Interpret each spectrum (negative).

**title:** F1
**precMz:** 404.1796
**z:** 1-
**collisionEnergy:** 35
317.146 (999) [C12H21N4O6- loss of C3H5NO2]
287.136 (985) [C11H19N4O5-]
131.082 (836) [C5H11N2O2-]
360.151 (769) [C13H22N5O7- loss of C2H4O]
404.178 (561) [C15H26N5O8- (precursor)]
201.135 (488) [C8H17N4O2-]
174.088 (389) [C6H12N3O3-]
243.879 (347)
289.885 (268)
361.172 (221) [C14H25N4O7- loss of HNCO]
243.145 (148) [C10H19N4O3-]
188.103 (147) [C7H14N3O3-]
261.890 (145)
299.135 (140) [C12H19N4O5-]
144.114 (136) [C6H14N3O-]
330.141 (116) [C12H20N5O6- loss of C3H6O2]
126.019 (101) [C5H4NO3-]
245.895 (86)
//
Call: Composition C15H26N5O8-; not identified further. Class: Polypeptides. Estimated probability 1.00. Retention 3.0 min.

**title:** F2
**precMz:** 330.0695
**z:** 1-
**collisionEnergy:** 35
61.988 (999)
135.031 (96) [C5H3N4O-]
267.073 (90)
//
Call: Formula only (level 4): ion C10H12N5O8-; adduct uncertain. Retention 4.0 min.

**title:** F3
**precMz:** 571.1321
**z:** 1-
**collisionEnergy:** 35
267.073 (999)
135.031 (158) [C5H3N4O-]
303.049 (96)
//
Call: Composition C20H24ClN8O10-; not identified further. Another ion of the same compound would help confirm this. Estimated probability 0.97. Retention 4.0 min.

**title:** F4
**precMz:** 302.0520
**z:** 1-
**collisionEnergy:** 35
110.024 (999) [C5H4NO2-]
128.035 (184) [C5H6NO3-]
240.051 (158) [C10H10NO6- loss of CH2O3]
//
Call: Likely formula C11H13NO9 ([M-H]-, ion C11H12NO9-). Class: Carboxylic acids and derivatives. Estimated probability 0.97. Retention 4.1 min.
Structure candidates for C11H13NO9 [M-H]-, most likely first: O=C(O)CCC(C(=O)O)N1C(=O)CC(O)(CC(=O)O)C1=O 0.12 | O=C(O)C=C(CC(=O)NC(CCC(=O)O)C(=O)O)C(=O)O (in silico) 0.11 | not listed 0.77

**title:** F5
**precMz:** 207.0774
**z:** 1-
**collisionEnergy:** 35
144.045 (999) [C9H6NO- loss of CH5NO2]
146.061 (352) [C9H8NO- loss of CH3NO2]
190.050 (262) [C10H8NO3- loss of NH3]
128.050 (150) [C9H6N- loss of CH5NO3]
135.029 (132)
131.037 (127) [C8H5NO-•]
161.045 (96)
78.959 (89)
72.009 (83) [C2H2NO2-]
118.066 (80) [C8H8N- loss of C2H3NO3]
118.992 (78)
116.050 (61) [C8H6N- loss of C2H5NO3]
162.982 (59)
75.008 (53)
92.050 (49) [C6H6N- (piece *c1ccccc1N)]
172.040 (47) [C10H6NO2- loss of H2O + NH3]
73.029 (42) [C3H5O2-]
//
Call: [M-H]- of Kynurenine (C10H12N2O3); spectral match. Nc1ccccc1C(=O)CC(N)C(=O)O Regioisomers cannot be ruled out by MS2. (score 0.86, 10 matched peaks). Retention 4.2 min.

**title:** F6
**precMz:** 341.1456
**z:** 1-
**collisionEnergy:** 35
295.139 (999) [C12H23O8- loss of CH2O2]
101.024 (185) [C4H5O3-]
89.024 (126) [C3H5O3-]
71.013 (103) [C3H3O2-]
119.035 (78) [C4H7O4-]
113.024 (76) [C5H5O3-]
96.969 (57)
133.086 (47) [C6H13O3-]
267.073 (40)
//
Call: Composition C13H25O10-; not identified further. Estimated probability 0.99. Retention 4.2 min.

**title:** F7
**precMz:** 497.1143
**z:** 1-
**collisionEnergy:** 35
135.031 (999) [C5H3N4O-]
451.107 (377) [C16H20N4NaO10- loss of CH2O2]
429.125 (243) [C16H21N4O10- loss of CHNaO2]
289.055 (165)
157.013 (159)
//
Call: Composition C17H22N4NaO12-; not identified further. Another ion of the same compound would help confirm this. Estimated probability 0.97. Retention 4.2 min.

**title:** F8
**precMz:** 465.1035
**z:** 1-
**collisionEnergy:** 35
135.031 (999) [C5H3N4O-]
429.125 (376) [C16H21N4O10- loss of HCl]
//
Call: Likely formula C16H22N4O10 ([M+Cl]-, ion C16H22ClN4O10-). Class: Purine nucleosides. Another ion of the same compound would help confirm this. Estimated probability 0.92. Retention 4.2 min.

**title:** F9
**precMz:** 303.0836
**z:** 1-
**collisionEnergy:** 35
257.077 (999) [C10H13N2O6- loss of CH2O2]
125.035 (312) [C5H5N2O2- (piece *n1cc(C)c(=O)[nH]c1=O)]
124.040 (162) [C6H6NO2-]
167.046 (135) [C7H7N2O3-]
135.031 (112)
267.073 (104)
//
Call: Putatively 5-Methyluridine (C10H14N2O6, [M+HCOO]-): Cc1cn(C2OC(CO)C(O)C2O)c(=O)[nH]c1=O. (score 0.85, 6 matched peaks). Retention 4.3 min.

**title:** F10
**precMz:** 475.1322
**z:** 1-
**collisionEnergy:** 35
135.031 (999) [C5H3N4O-]
429.125 (269) [C16H21N4O10- loss of CH2O2]
//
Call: Composition C17H23N4O12-; not identified further. Class: Purine nucleosides. Estimated probability 0.99. Retention 4.3 min.

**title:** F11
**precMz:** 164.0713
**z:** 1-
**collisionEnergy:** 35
147.045 (999) [C9H7O2- loss of NH3]
164.071 (525) [C9H10NO2- (precursor)]
72.009 (125) [C2H2NO2- loss of C7H8]
//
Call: Composition C9H10NO2-; not identified further. Estimated probability 1.00. Retention 4.4 min.

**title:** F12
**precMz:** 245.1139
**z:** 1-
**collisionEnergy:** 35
128.035 (999) [C5H6NO3-]
116.071 (841) [C5H10NO2-]
209.092 (164) [C10H13N2O3- loss of 2 H2O]
183.113 (124) [C9H15N2O2- loss of CH2O3]
227.103 (89) [C10H15N2O4- loss of H2O]
245.114 (79) [C10H17N2O5- (precursor)]
//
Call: Composition C10H17N2O5-; not identified further. Estimated probability 1.00. Retention 4.5 min.

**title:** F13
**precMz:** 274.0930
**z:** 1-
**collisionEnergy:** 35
89.024 (999) [C3H5O3-]
274.093 (948) [C11H16NO7- (precursor)]
232.080 (86)
83.067 (62)
113.024 (62) [C5H5O3-]
202.072 (59) [C8H12NO5- loss of C3H4O2]
183.968 (57)
81.886 (57)
//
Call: Likely formula C11H17NO7 ([M-H]-, ion C11H16NO7-). Estimated probability 0.95. Retention 4.6 min.
Structure candidates for C11H17NO7 [M-H]-, most likely first: CC(O)=NC1C2OCC(O2)C(O)C1OC(C)C(=O)O 0.49 | CC(=O)NC1C2COC(O2)C(O)C1OC(C)C(=O)O 0.04 | not listed 0.47

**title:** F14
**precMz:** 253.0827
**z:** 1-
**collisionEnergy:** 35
253.082 (999) [C11H13N2O5- (precursor)]
165.066 (976) [C8H9N2O2- loss of C3H4O3]
116.928 (944)
108.045 (691) [C6H6NO-]
152.035 (522) [C7H6NO3-]
107.037 (512) [C6H5NO-•]
209.092 (370) [C10H13N2O3- loss of CO2]
209.056 (279) [C9H9N2O4- loss of C2H4O]
75.900 (121)
//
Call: Likely formula C11H14N2O5 ([M-H]-, ion C11H13N2O5-). Estimated probability 0.99. Retention 4.6 min.
Structure candidates for C11H14N2O5 [M-H]-, most likely first: CC(O)C(N)C(=O)Nc1ccc(O)c(C(=O)O)c1 (in silico) 0.22 | not listed 0.78

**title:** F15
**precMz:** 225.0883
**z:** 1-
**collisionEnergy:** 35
181.098 (999) [C9H13N2O2- loss of CO2]
82.029 (752) [C4H4NO-]
225.088 (546) [C10H13N2O4- (precursor)]
112.040 (140) [C5H6NO2-]
148.879 (127)
89.024 (123) [C3H5O3-]
104.928 (97)
106.943 (76)
201.130 (69)
61.988 (60)
//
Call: Likely formula C10H14N2O4 ([M-H]-, ion C10H13N2O4-). Estimated probability 0.93. Retention 4.9 min.
Structure candidates for C10H14N2O4 [M-H]-, most likely first: PyroGlu-Pro, O=C1CCC(C(=O)N2CCCC2C(=O)O)N1 0.45 | O=C(O)C1CCC(=O)N1C(=O)C1CCCN1 0.09 | CC1NC(C(=O)N2CCCC2C(=O)O)=CO1 0.05 | Cc1ocnc1C(=O)NC(C(=O)O)C(C)C 0.04 | Cc1coc(C(=O)NC(C(=O)O)C(C)C)n1 0.04 | not listed 0.33

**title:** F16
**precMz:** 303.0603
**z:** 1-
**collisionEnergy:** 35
303.059 (999) [C12H12N2NaO6- (precursor)]
259.069 (798) [C11H12N2NaO4- loss of CO2]
241.059 (255) [C11H10N2NaO3- loss of CH2O3]
108.045 (137) [C6H6NO-]
134.024 (134) [C7H4NO2-]
173.072 (123) [C10H9N2O-]
107.037 (85) [C6H5NO-•]
191.081 (56)
134.039 (52)
219.076 (50) [C11H11N2O3- loss of CHNaO3]
166.910 (47)
174.080 (46)
255.166 (43)
51.932 (42)
143.821 (41)
76.939 (39)
52.948 (36)
//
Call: Likely formula C12H14N2O6 ([M+Na-2H]-, ion C12H12N2NaO6-). Class: Carboxylic acids and derivatives. Another ion of the same compound would help confirm this. Estimated probability 0.93. Retention 4.9 min.

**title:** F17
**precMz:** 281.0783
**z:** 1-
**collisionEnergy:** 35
281.077 (999) [C12H13N2O6- (precursor)]
108.045 (998) [C6H6NO-]
152.035 (881) [C7H6NO3-]
128.035 (695) [C5H6NO3-]
263.067 (489) [C12H11N2O5- loss of H2O]
219.077 (453) [C11H11N2O3- loss of CH2O3]
107.037 (206) [C6H5NO-•]
176.071 (190) [C10H10NO2-]
237.087 (157) [C11H13N2O4- loss of CO2]
193.098 (138) [C10H13N2O2- loss of C2O4]
162.056 (125) [C9H8NO2-]
220.061 (100) [C11H10NO4- loss of CH3NO2]
175.087 (97) [C10H11N2O-]
134.024 (81) [C7H4NO2-]
264.051 (59) [C12H10NO6- loss of NH3]
74.024 (53) [C2H4NO2-]
82.029 (43) [C4H4NO-]
//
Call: Composition C12H13N2O6-; not identified further. Class: Carboxylic acids and derivatives. Estimated probability 1.00. Retention 4.9 min.

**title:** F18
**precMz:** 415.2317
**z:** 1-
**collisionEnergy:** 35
415.230 (999) [C17H31N6O6- (precursor)]
131.082 (601) [C5H11N2O2-]
385.220 (548) [C16H29N6O5- loss of CH2O]
173.104 (434) [C6H13N4O2-]
257.198 (186) [C12H25N4O2-]
343.198 (158) [C15H27N4O5- loss of C2H4N2O]
200.176 (135) [C10H22N3O-]
397.220 (79) [C17H29N6O5- loss of H2O]
152.071 (59) [C8H10NO2-]
156.077 (47) [C6H10N3O2-]
325.187 (46) [C15H25N4O4- loss of C2H6N2O2]
373.208 (41) [C16H29N4O6- loss of CH2N2]
244.166 (40) [C11H22N3O3-]
286.189 (39)
299.220 (36)
182.082 (34) [C9H12NO3-]
211.108 (29) [C10H15N2O3-]
151.087 (26) [C8H11N2O-]
//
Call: Likely formula C17H32N6O6 ([M-H]-, ion C17H31N6O6-). Estimated probability 0.98. Retention 5.2 min.

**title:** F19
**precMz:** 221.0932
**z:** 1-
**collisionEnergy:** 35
73.040 (999) [C2H5N2O-]
221.093 (679) [C11H13N2O3- (precursor)]
164.071 (545) [C9H10NO2- loss of C2H3NO]
147.044 (430) [C9H7O2- loss of C2H6N2O]
91.086 (123)
116.042 (107)
//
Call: Composition C11H13N2O3-; not identified further. Class: Carboxylic acids and derivatives. Estimated probability 1.00. Retention 5.4 min.

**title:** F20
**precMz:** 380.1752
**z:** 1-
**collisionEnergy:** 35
334.169 (999) [C18H25ClN3O- loss of CH2O2]
177.022 (309) [C9H6ClN2-]
//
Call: Composition C19H27ClN3O3-; not identified further. Class: Quinolines and derivatives. Estimated probability 0.98. Retention 5.4 min.

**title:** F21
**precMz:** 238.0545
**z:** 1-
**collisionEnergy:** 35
160.076 (999) [C10H10NO- loss of CH2O2S]
144.045 (59) [C9H6NO- loss of C2H6O2S]
159.068 (47)
//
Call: Likely formula C11H13NO3S ([M-H]-, ion C11H12NO3S-). Estimated probability 0.97. Retention 5.5 min.

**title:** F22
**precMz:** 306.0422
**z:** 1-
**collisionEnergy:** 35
160.076 (999) [C10H10NO-]
260.036 (423) [C11H11NNaO3S- loss of CH2O2]
216.046 (165) [C10H11NNaOS- loss of C2H2O4]
238.054 (132) [C11H12NO3S- loss of CHNaO2]
101.941 (72)
128.035 (53) [C5H6NO3-]
273.271 (49)
207.913 (48)
63.071 (47)
87.921 (43)
//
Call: Composition C12H13NNaO5S-; not identified further. Another ion of the same compound would help confirm this. Estimated probability 0.98. Retention 5.6 min.

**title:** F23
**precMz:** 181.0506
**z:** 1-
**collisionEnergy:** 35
163.040 (999) [C9H7O3- loss of H2O]
135.045 (938) [C8H7O2- loss of CH2O2]
181.050 (746) [C9H9O4- (precursor)]
119.050 (618) [C8H7O- loss of CH2O3]
112.985 (594)
92.920 (379)
134.037 (290) [C8H6O2-•]
72.993 (142) [C2HO3-]
136.909 (117)
90.904 (95)
107.050 (64) [C7H7O- loss of C2H2O3]
96.960 (55)
136.983 (49)
//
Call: Composition C9H9O4-; not identified further. Class: Phenylpropanoic acids. Estimated probability 1.00. Retention 5.7 min.

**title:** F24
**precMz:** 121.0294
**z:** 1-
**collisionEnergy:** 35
121.029 (999) [C7H5O2- (precursor)]
92.026 (250) [C6H4O-•]
93.034 (39) [C6H5O- loss of CO]
55.983 (30)
79.974 (30)
103.027 (28)
//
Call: Likely formula C7H6O2 ([M-H]-, ion C7H5O2-). Class: Organooxygen compounds. Estimated probability 0.98. Retention 5.8 min.
Structure candidates for C7H6O2 [M-H]-, most likely first: 4-hydroxybenzaldehyde, O=Cc1ccc(O)cc1 0.48 | 3-Hydroxybenzaldehyde, O=Cc1cccc(O)c1 0.11 | 2-Hydroxybenzaldehyde, O=Cc1ccccc1O 0.08 | not listed 0.33

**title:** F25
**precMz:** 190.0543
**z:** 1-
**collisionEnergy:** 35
148.043 (999) [C5H10NO2S- loss of C2H2O]
142.050 (719) [C6H8NO3- loss of CH4S]
190.054 (410) [C7H12NO3S- (precursor)]
84.045 (341) [C4H6NO-]
147.032 (239)
98.061 (221) [C5H8NO- loss of C2H4O2S]
100.933 (194)
112.040 (130) [C5H6NO2- loss of C2H6OS]
160.040 (69)
101.951 (69)
146.024 (64)
99.925 (54)
//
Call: Composition C7H12NO3S-; not identified further. Class: Carboxylic acids and derivatives. Estimated probability 1.00. Retention 5.9 min.

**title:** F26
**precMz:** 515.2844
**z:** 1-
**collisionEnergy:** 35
471.256 (999) [C20H35N6O7- loss of C2H4O]
515.283 (649) [C22H39N6O8- (precursor)]
145.061 (398) [C5H9N2O3-]
130.062 (338) [C4H8N3O2-]
127.051 (150) [C5H7N2O2-]
313.224 (145) [C15H29N4O3-]
295.213 (101) [C15H27N4O2-]
281.198 (71) [C14H25N4O2-]
182.129 (70) [C9H16N3O-]
200.140 (53) [C9H18N3O2-]
128.035 (52) [C5H6NO3-]
226.119 (50) [C10H16N3O3-]
174.955 (40)
//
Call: Likely formula C22H40N6O8 ([M-H]-, ion C22H39N6O8-). Estimated probability 0.99. Retention 6.0 min.

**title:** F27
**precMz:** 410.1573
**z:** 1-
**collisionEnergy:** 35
336.119 (999) [C15H18N3O6- loss of C3H6O2]
366.130 (516) [C16H20N3O7- loss of C2H4O]
180.066 (422) [C9H10NO3-]
250.119 (296) [C12H16N3O3-]
130.062 (265) [C4H8N3O2-]
410.156 (230) [C18H24N3O8- (precursor)]
380.146 (158) [C17H22N3O7- loss of CH2O]
154.062 (124) [C6H8N3O2-]
292.130 (117) [C14H18N3O4-]
193.098 (79) [C10H13N2O2-]
237.087 (76) [C11H13N2O4-]
172.072 (67) [C6H10N3O3-]
163.040 (64) [C9H7O3-]
119.050 (56) [C8H7O-]
155.046 (55) [C6H7N2O3-]
96.969 (49)
205.098 (42) [C11H13N2O2-]
169.061 (41) [C7H9N2O3-]
//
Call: Composition C18H24N3O8-; not identified further. Estimated probability 1.00. Retention 6.1 min.

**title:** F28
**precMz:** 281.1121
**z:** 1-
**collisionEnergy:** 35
281.111 (999) [C11H18N2NaO5- (precursor)]
263.101 (314) [C11H16N2NaO4- loss of H2O]
150.017 (168) [C5H5NNaO3-]
237.121 (154) [C10H18N2NaO3- loss of CO2]
128.035 (143) [C5H6NO3-]
100.040 (112) [C4H6NO2-]
152.032 (55) [C5H7NNaO3-]
140.032 (51) [C4H7NNaO3-]
142.048 (44) [C4H9NNaO3-]
235.106 (41) [C10H16N2NaO3- loss of CH2O2]
164.035 (30) [C8H6NO3-]
72.009 (30) [C2H2NO2-]
154.048 (30) [C5H9NNaO3-]
106.140 (28)
130.087 (25) [C6H12NO2-]
116.928 (25)
84.103 (23)
//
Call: Composition C11H18N2NaO5-; not identified further. Another ion of the same compound would help confirm this. Estimated probability 0.98. Retention 6.1 min.

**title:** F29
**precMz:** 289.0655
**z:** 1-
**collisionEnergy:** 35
211.087 (999) [C13H11N2O- loss of CH2O2S]
185.071 (327) [C11H9N2O-]
245.074 (293) [C13H13N2OS- loss of CO2]
96.969 (154)
174.956 (142)
184.063 (138) [C11H8N2O-•]
196.064 (136) [C12H8N2O-•]
158.060 (103) [C10H8NO-]
184.076 (92) [C12H10NO-]
289.065 (88) [C14H13N2O3S- (precursor)]
169.053 (83)
148.807 (81)
78.959 (75)
//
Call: Composition C14H13N2O3S-; not identified further. Estimated probability 0.99. Retention 6.3 min.

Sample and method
Organism: Homo sapiens
Acquired on: Thermo Fusion Tribrid Orbitrap
Preparation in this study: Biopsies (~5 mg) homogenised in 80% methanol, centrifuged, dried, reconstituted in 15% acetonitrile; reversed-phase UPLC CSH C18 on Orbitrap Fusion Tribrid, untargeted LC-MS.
Treatment: after FMT-AID
Clinical group: ulcerative colitis
Material: colon biopsy
Run details: chromatography: Reversed phase; ACQUITY UPLC CSH C18 (100 x 1 mm, 1.7 um); factor: Post-FMT
Data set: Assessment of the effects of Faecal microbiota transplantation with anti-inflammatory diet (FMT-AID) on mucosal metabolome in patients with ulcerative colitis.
